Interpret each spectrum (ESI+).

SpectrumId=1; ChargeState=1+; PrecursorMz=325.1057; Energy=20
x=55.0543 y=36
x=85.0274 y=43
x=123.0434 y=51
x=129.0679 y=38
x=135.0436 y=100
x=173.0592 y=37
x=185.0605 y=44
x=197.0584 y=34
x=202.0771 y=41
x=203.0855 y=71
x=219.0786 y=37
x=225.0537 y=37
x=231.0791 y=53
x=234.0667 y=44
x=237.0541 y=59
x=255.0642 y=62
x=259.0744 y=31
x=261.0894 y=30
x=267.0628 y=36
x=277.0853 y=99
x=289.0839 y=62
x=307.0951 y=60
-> The ion is C19H17O5+. (p = 0.99). It comes off at 9.3 min.
Assigned peaks: 55.0543 C4H7+ | 85.0274 C4H5O2+ | 123.0434 C7H7O2+ | 135.0436 C8H7O2+ | 173.0592 C11H9O2+ | 197.0584 C13H9O2+ | 202.0771 C16H10+• | 203.0855 C16H11+ | 225.0537 C14H9O3+ | 231.0791 C17H11O+ | 234.0667 C16H10O2+• | 237.0541 C15H9O3+ | 255.0642 C15H11O4+ | 259.0744 C18H11O2+ | 261.0894 C18H13O2+ | 277.0853 C18H13O3+ | 289.0839 C19H13O3+ | 307.0951 C19H15O4+

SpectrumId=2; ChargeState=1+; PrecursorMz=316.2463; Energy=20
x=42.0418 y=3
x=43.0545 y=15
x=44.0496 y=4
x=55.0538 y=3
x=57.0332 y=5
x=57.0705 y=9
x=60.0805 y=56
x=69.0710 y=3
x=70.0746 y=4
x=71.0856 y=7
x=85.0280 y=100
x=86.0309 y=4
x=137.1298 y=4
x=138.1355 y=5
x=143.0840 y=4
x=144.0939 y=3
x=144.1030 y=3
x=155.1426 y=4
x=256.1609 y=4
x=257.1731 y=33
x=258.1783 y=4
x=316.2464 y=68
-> CAR 10:0, C17H33NO4, [M+H]+; acylcarnitine by its class-specific fragments. It comes off at 9.3 min.
Assigned peaks: 43.0545 C3H7+ | 57.0332 C3H5O+ | 57.0705 C4H9+ | 60.0805 C3H10N+ | 71.0856 C5H11+ | 85.0280 C4H5O2+ | 155.1426 C10H19O+ | 257.1731 C14H25O4+ | 316.2464 C17H34NO4+ (precursor)

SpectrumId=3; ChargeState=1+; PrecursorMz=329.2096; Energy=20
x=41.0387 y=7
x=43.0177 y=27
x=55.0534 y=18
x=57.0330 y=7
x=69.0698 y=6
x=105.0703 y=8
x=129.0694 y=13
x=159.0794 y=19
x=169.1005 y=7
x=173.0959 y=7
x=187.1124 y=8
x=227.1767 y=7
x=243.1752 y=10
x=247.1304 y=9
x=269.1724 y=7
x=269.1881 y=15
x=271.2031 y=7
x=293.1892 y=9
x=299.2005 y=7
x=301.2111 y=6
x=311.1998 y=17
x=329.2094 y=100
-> The ion is C21H29O3+. (p = 1.00). It comes off at 9.3 min.
Assigned peaks: 41.0387 C3H5+ | 43.0177 C2H3O+ | 55.0534 C4H7+ | 57.0330 C3H5O+ | 69.0698 C5H9+ | 105.0703 C8H9+ | 129.0694 C10H9+ | 159.0794 C11H11O+ | 169.1005 C13H13+ | 173.0959 C12H13O+ | 269.1881 C19H25O+ | 293.1892 C21H25O+ | 299.2005 C20H27O2+ | 311.1998 C21H27O2+ | 329.2094 C21H29O3+ (precursor)

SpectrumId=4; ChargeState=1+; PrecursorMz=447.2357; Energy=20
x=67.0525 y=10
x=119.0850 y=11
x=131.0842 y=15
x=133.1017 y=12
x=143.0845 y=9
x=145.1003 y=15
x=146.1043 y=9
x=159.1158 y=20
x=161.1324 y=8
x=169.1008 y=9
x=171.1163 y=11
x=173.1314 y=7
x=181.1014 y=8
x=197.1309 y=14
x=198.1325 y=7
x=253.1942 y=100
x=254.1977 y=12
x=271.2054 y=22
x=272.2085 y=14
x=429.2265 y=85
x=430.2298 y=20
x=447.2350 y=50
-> The ion is C25H35O7+. Likely class: Steroids and steroid derivatives. (p = 0.95). It comes off at 9.4 min.
Assigned peaks: 119.0850 C9H11+ | 131.0842 C10H11+ | 143.0845 C11H11+ | 145.1003 C11H13+ | 159.1158 C12H15+ | 161.1324 C12H17+ | 169.1008 C13H13+ | 171.1163 C13H15+ | 173.1314 C13H17+ | 181.1014 C14H13+ | 197.1309 C15H17+ | 253.1942 C19H25+ | 271.2054 C19H27O+ | 429.2265 C25H33O6+ | 447.2350 C25H35O7+ (precursor)

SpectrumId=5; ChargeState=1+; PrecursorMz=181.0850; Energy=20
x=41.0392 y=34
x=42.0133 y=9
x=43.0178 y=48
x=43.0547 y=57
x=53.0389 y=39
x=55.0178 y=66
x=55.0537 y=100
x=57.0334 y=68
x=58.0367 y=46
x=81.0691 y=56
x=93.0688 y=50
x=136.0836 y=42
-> The ion is C10H13O3+. (p = 1.00). It comes off at 9.5 min.
Assigned peaks: 41.0392 C3H5+ | 43.0178 C2H3O+ | 43.0547 C3H7+ | 53.0389 C4H5+ | 55.0178 C3H3O+ | 55.0537 C4H7+ | 57.0334 C3H5O+ | 81.0691 C6H9+ | 93.0688 C7H9+

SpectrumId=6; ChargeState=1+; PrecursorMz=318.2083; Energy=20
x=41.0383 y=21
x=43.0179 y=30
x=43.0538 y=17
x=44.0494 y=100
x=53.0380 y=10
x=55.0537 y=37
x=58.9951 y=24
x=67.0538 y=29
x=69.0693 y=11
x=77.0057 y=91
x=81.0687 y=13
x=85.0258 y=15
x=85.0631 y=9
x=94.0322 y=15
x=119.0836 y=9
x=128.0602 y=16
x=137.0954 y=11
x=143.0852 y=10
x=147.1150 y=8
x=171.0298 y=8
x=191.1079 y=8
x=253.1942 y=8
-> Level 4: C16H31NO3S | [M+H]+. It comes off at 9.6 min.
Assigned peaks: 41.0383 C3H5+ | 43.0179 C2H3O+ | 43.0538 C3H7+ | 44.0494 C2H6N+ | 53.0380 C4H5+ | 55.0537 C4H7+ | 58.9951 C2H3S+ | 67.0538 C5H7+ | 69.0693 C5H9+ | 77.0057 C2H5OS+ | 81.0687 C6H9+ | 94.0322 C2H8NOS+ | 137.0954 C9H13O+ | 143.0852 C11H11+

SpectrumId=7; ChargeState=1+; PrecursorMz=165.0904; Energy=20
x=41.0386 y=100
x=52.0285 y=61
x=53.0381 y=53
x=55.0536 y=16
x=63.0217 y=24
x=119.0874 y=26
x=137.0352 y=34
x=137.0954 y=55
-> The ion is C10H13O2+. (p = 1.00). It comes off at 9.6 min.
Possible structures for C10H12O2 [M+H]+ (probability): 0.27 CC1=C2CCC(C)C=C2OC1=O | 0.04 3,7-dimethyl-5,6-dihydro-4H-1-benzofuran-2-one, CC1=C2OC(=O)C(C)=C2CCC1 | 0.69 other
Assigned peaks: 41.0386 C3H5+ | 53.0381 C4H5+ | 55.0536 C4H7+ | 137.0954 C9H13O+

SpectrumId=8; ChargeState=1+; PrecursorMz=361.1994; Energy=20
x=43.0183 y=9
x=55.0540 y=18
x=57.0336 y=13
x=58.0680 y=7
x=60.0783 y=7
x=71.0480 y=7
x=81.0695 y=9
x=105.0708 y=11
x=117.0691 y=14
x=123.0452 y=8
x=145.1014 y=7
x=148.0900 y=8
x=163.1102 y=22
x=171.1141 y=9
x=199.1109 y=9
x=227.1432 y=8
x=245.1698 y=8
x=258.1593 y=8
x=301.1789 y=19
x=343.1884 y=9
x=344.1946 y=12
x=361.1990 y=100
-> The ion is C21H29O5+. (p = 1.00). It comes off at 9.7 min.
Possible structures for C21H28O5 [M+H]+ (probability): 0.24 Cortisone, CC12CCC(=O)C=C1CCC1C2C(=O)CC2(C)C1CCC2(O)C(=O)CO | 0.76 other
Assigned peaks: 43.0183 C2H3O+ | 55.0540 C4H7+ | 57.0336 C3H5O+ | 71.0480 C4H7O+ | 81.0695 C6H9+ | 117.0691 C9H9+ | 145.1014 C11H13+ | 163.1102 C11H15O+ | 199.1109 C14H15O+ | 301.1789 C19H25O3+ | 343.1884 C21H27O4+ | 361.1990 C21H29O5+ (precursor)

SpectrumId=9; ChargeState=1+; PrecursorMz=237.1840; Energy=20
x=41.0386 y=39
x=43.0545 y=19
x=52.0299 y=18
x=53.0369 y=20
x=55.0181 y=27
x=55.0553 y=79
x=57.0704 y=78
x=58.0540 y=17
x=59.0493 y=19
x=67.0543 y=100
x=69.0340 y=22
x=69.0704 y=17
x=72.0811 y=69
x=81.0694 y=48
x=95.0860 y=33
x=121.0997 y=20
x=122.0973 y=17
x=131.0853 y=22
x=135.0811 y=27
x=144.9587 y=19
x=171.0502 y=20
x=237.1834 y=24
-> The ion is C15H25O2+. (p = 0.99). It comes off at 9.7 min.
Assigned peaks: 41.0386 C3H5+ | 43.0545 C3H7+ | 55.0181 C3H3O+ | 57.0704 C4H9+ | 59.0493 C3H7O+ | 67.0543 C5H7+ | 69.0340 C4H5O+ | 69.0704 C5H9+ | 81.0694 C6H9+ | 95.0860 C7H11+ | 121.0997 C9H13+ | 237.1834 C15H25O2+ (precursor)

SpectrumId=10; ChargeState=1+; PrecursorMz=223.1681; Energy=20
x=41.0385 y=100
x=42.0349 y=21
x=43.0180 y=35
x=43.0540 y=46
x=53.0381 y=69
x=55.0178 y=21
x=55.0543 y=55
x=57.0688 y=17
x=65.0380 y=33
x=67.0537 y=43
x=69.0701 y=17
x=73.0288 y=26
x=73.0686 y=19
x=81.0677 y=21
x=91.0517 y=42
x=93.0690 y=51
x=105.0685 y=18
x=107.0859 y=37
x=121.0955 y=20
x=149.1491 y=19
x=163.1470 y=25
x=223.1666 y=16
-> Ion C14H23O2+, likely [M+H]+ of C14H22O2; structure open. (p = 0.93). It comes off at 9.7 min.
Assigned peaks: 41.0385 C3H5+ | 43.0180 C2H3O+ | 43.0540 C3H7+ | 53.0381 C4H5+ | 55.0178 C3H3O+ | 55.0543 C4H7+ | 57.0688 C4H9+ | 65.0380 C5H5+ | 67.0537 C5H7+ | 69.0701 C5H9+ | 73.0288 C3H5O2+ | 93.0690 C7H9+ | 107.0859 C8H11+ | 163.1470 C12H19+ | 223.1666 C14H23O2+ (precursor)

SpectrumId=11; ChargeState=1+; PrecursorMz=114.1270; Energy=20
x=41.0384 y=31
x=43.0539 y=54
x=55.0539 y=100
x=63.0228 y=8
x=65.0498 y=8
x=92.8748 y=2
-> The ion is C7H16N+. (p = 1.00). It comes off at 9.8 min.
Assigned peaks: 41.0384 C3H5+ | 43.0539 C3H7+ | 55.0539 C4H7+

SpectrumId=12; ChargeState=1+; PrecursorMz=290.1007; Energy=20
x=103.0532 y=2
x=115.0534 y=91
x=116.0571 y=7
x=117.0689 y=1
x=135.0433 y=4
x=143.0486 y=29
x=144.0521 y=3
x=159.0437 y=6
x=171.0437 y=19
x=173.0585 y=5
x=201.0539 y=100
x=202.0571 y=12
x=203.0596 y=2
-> The ion is C15H16NO5+. Likely class: Carboxylic acids and derivatives. (p = 0.97). It comes off at 9.9 min.
Assigned peaks: 115.0534 C9H7+ | 143.0486 C10H7O+ | 159.0437 C10H7O2+ | 171.0437 C11H7O2+ | 173.0585 C11H9O2+ | 201.0539 C12H9O3+

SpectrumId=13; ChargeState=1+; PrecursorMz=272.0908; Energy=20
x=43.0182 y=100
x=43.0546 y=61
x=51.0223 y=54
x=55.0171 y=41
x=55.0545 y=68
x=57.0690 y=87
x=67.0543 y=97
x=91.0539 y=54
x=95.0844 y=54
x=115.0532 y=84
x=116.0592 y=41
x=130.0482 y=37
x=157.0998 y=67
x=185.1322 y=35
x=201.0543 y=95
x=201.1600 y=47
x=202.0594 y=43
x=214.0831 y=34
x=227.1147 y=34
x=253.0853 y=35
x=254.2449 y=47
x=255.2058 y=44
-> The ion is C15H14NO4+. Another ion of the same compound would help confirm this. (p = 0.94). It comes off at 9.9 min.
Assigned peaks: 43.0182 C2H3O+ | 43.0546 C3H7+ | 51.0223 C4H3+ | 55.0171 C3H3O+ | 55.0545 C4H7+ | 67.0543 C5H7+ | 91.0539 C7H7+ | 115.0532 C9H7+ | 157.0998 C12H13+ | 201.0543 C12H9O3+

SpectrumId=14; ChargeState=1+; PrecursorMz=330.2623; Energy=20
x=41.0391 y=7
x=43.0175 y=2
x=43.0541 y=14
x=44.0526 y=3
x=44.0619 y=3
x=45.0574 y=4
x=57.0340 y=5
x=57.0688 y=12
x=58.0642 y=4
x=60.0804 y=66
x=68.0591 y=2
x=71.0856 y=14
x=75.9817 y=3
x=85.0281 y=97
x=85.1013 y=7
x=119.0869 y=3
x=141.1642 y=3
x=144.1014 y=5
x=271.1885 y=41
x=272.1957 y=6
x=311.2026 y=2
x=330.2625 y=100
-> [M+H]+ of CAR 11:0, C18H35NO4 (rule-based lipid annotation). It comes off at 9.9 min.
Assigned peaks: 41.0391 C3H5+ | 43.0541 C3H7+ | 57.0340 C3H5O+ | 57.0688 C4H9+ | 58.0642 C3H8N+ | 60.0804 C3H10N+ | 71.0856 C5H11+ | 85.0281 C4H5O2+ | 85.1013 C6H13+ | 144.1014 C7H14NO2+ | 271.1885 C15H27O4+ | 330.2625 C18H36NO4+ (precursor)

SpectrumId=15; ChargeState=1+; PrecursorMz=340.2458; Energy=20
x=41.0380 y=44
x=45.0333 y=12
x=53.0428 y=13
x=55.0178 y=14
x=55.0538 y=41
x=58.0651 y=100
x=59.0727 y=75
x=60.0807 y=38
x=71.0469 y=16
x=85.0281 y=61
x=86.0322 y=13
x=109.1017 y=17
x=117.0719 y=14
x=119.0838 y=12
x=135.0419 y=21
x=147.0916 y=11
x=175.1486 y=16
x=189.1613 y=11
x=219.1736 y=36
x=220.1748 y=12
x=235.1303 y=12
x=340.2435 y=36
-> Fragments are those of a acylcarnitine. Mass fits CAR 12:2, C19H33NO4, as [M+H]+. It comes off at 9.9 min.
Assigned peaks: 41.0380 C3H5+ | 45.0333 C2H5O+ | 55.0178 C3H3O+ | 55.0538 C4H7+ | 58.0651 C3H8N+ | 60.0807 C3H10N+ | 85.0281 C4H5O2+ | 109.1017 C8H13+ | 219.1736 C15H23O+ | 340.2435 C19H34NO4+ (precursor)

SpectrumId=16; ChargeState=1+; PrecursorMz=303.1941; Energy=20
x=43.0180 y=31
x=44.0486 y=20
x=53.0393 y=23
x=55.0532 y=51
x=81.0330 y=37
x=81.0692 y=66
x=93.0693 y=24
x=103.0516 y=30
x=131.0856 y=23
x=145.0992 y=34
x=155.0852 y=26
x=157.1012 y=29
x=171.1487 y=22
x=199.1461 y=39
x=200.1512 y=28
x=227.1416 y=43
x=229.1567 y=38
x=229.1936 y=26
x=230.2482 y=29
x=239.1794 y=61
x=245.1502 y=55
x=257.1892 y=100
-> The ion is C19H27O3+. (p = 0.99). It comes off at 9.9 min.
Assigned peaks: 43.0180 C2H3O+ | 53.0393 C4H5+ | 55.0532 C4H7+ | 81.0330 C5H5O+ | 81.0692 C6H9+ | 93.0693 C7H9+ | 131.0856 C10H11+ | 155.0852 C12H11+ | 157.1012 C12H13+ | 227.1416 C16H19O+ | 229.1936 C17H25+ | 239.1794 C18H23+ | 257.1892 C18H25O+

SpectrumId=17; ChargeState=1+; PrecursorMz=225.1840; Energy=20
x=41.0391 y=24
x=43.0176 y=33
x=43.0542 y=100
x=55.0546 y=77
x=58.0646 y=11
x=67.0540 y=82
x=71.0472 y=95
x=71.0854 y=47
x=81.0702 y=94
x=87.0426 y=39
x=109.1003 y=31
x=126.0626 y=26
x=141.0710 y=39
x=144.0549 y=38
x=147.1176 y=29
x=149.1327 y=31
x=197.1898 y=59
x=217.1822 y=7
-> The ion is C14H25O2+. (p = 0.93). It comes off at 10.0 min.
Possible structures for C14H24O2 [M+H]+ (probability): 0.22 Terpinyl butyrate, CCCC(=O)OC(C)(C)C1CC=C(C)CC1 | 0.04 dodeca-1,3-dienyl acetate, CCCCCCCCC=CC=COC(C)=O | 0.74 other
Assigned peaks: 41.0391 C3H5+ | 43.0176 C2H3O+ | 43.0542 C3H7+ | 55.0546 C4H7+ | 67.0540 C5H7+ | 71.0854 C5H11+ | 81.0702 C6H9+ | 109.1003 C8H13+ | 149.1327 C11H17+ | 197.1898 C13H25O+

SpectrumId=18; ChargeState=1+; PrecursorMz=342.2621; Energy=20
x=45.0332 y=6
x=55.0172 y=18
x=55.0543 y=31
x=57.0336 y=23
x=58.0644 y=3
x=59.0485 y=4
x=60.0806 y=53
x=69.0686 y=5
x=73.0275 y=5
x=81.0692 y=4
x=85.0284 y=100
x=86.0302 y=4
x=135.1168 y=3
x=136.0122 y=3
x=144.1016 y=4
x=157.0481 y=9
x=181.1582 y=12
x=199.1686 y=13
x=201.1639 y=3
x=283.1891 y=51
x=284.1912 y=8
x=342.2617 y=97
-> Level 3: CAR 12:1 | C19H35NO4 | [M+H]+. It comes off at 10.1 min.
Assigned peaks: 45.0332 C2H5O+ | 55.0172 C3H3O+ | 55.0543 C4H7+ | 57.0336 C3H5O+ | 59.0485 C3H7O+ | 60.0806 C3H10N+ | 69.0686 C5H9+ | 73.0275 C3H5O2+ | 85.0284 C4H5O2+ | 144.1016 C7H14NO2+ | 157.0481 C7H9O4+ | 181.1582 C12H21O+ | 199.1686 C12H23O2+ | 283.1891 C16H27O4+ | 342.2617 C19H36NO4+ (precursor)

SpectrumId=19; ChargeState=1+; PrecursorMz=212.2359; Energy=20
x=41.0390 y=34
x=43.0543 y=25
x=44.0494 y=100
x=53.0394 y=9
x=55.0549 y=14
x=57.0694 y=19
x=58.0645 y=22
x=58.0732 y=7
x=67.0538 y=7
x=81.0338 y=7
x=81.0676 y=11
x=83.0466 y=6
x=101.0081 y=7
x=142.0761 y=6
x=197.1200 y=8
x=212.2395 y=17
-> The ion is C14H30N+. (p = 0.99). It comes off at 10.2 min.
Assigned peaks: 41.0390 C3H5+ | 43.0543 C3H7+ | 44.0494 C2H6N+ | 55.0549 C4H7+ | 57.0694 C4H9+ | 58.0645 C3H8N+ | 67.0538 C5H7+

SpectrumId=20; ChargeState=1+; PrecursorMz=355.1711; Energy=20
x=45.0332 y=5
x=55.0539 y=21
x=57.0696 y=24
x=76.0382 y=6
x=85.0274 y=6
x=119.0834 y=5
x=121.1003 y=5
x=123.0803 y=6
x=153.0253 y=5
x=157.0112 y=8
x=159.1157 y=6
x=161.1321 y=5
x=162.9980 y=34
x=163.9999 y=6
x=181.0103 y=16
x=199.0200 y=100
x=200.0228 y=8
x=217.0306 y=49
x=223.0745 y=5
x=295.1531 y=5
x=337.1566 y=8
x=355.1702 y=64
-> Ion C16H28NaO7+, likely [M+Na]+ of C16H28O7; structure open. Likely class: Organooxygen compounds. (p = 0.92). It comes off at 10.2 min.
Possible structures for C16H28O7 [M+Na]+ (probability): 0.42 CC1CCC(C(C)C)C(OC2OC(C(=O)O)C(O)C(O)C2O)C1 | 0.58 other
Assigned peaks: 45.0332 C2H5O+ | 55.0539 C4H7+ | 57.0696 C4H9+ | 85.0274 C4H5O2+ | 121.1003 C9H13+ | 123.0803 C8H11O+ | 159.1157 C12H15+ | 161.1321 C12H17+ | 181.0103 C6H6NaO5+ | 199.0200 C6H8NaO6+ | 217.0306 C6H10NaO7+ | 295.1531 C16H23O5+ | 355.1702 C16H28NaO7+ (precursor)

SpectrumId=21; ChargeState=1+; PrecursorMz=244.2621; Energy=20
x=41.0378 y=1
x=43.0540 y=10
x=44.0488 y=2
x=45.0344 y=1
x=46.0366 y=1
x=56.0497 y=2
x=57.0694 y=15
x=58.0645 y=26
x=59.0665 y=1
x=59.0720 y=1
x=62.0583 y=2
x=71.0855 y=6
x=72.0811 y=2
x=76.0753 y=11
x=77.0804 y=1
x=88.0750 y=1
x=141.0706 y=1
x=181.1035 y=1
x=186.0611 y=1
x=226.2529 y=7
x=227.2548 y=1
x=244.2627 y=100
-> Ion C15H34NO+, likely [M+H]+ of C15H33NO; structure open. Likely class: Organonitrogen compounds. (p = 0.90). It comes off at 10.3 min.
Possible structures for C15H33NO [M+H]+ (probability): 0.16 2-[dodecyl(methyl)amino]ethanol, CCCCCCCCCCCCN(C)CCO | 0.84 other
Assigned peaks: 41.0378 C3H5+ | 43.0540 C3H7+ | 44.0488 C2H6N+ | 56.0497 C3H6N+ | 57.0694 C4H9+ | 58.0645 C3H8N+ | 71.0855 C5H11+ | 72.0811 C4H10N+ | 76.0753 C3H10NO+ | 226.2529 C15H32N+ | 244.2627 C15H34NO+ (precursor)

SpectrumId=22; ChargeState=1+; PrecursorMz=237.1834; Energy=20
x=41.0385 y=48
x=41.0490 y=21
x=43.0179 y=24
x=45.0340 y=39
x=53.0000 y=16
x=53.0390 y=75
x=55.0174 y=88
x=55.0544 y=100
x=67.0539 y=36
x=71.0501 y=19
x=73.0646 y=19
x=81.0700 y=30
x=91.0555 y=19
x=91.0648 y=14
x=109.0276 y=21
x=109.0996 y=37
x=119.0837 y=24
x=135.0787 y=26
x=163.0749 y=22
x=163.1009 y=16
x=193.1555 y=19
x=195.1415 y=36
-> The ion is C15H25O2+. (p = 0.97). It comes off at 10.3 min.
Assigned peaks: 41.0385 C3H5+ | 43.0179 C2H3O+ | 45.0340 C2H5O+ | 53.0390 C4H5+ | 55.0174 C3H3O+ | 55.0544 C4H7+ | 67.0539 C5H7+ | 73.0646 C4H9O+ | 81.0700 C6H9+ | 109.0276 C6H5O2+

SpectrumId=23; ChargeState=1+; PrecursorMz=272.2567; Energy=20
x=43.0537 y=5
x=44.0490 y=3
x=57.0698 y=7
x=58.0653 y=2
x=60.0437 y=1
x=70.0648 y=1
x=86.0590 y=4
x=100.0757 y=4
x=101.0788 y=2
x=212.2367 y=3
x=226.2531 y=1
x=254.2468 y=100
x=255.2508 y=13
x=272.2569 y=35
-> The ion is C16H34NO2+. (p = 1.00). It comes off at 10.3 min.
Assigned peaks: 43.0537 C3H7+ | 57.0698 C4H9+ | 86.0590 C4H8NO+ | 100.0757 C5H10NO+ | 254.2468 C16H32NO+ | 272.2569 C16H34NO2+ (precursor)

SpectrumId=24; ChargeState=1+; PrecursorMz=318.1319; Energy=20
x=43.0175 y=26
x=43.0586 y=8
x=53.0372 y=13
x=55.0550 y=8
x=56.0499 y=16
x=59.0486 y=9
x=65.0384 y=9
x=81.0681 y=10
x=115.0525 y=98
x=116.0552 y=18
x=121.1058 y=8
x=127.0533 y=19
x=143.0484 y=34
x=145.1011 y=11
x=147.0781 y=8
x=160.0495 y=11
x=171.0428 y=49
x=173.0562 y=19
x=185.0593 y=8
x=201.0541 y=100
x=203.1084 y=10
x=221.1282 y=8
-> The ion is C17H20NO5+. (p = 0.96). It comes off at 10.3 min.
Possible structures for C17H19NO5 [M+H]+ (probability): 0.10 CC(C)C(NC(=O)C=CC=Cc1ccc2c(c1)OCO2)C(=O)O | 0.90 other
Assigned peaks: 43.0175 C2H3O+ | 56.0499 C3H6N+ | 59.0486 C3H7O+ | 65.0384 C5H5+ | 127.0533 C10H7+ | 143.0484 C10H7O+ | 145.1011 C11H13+ | 171.0428 C11H7O2+ | 185.0593 C12H9O2+ | 201.0541 C12H9O3+

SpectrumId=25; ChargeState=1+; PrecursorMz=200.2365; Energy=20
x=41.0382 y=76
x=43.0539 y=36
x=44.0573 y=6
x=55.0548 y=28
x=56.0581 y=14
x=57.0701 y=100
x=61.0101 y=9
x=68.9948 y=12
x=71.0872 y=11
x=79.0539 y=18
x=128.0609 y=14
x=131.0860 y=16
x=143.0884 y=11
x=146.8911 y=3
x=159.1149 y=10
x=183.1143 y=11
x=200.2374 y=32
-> The ion is C13H30N+. Likely class: Organonitrogen compounds. (p = 0.93). It comes off at 10.4 min.
Assigned peaks: 41.0382 C3H5+ | 43.0539 C3H7+ | 55.0548 C4H7+ | 57.0701 C4H9+ | 200.2374 C13H30N+ (precursor)

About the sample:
Source: Homo sapiens
MS platform: Bruker TIMS tof MS
Study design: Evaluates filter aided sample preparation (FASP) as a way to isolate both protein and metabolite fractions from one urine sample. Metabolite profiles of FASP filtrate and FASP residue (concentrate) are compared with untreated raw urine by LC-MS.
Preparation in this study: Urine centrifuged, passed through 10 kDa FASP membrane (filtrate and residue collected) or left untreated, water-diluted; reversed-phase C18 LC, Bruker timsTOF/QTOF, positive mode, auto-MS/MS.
Material: urine
Extract: FASP residue (concentrate)
Run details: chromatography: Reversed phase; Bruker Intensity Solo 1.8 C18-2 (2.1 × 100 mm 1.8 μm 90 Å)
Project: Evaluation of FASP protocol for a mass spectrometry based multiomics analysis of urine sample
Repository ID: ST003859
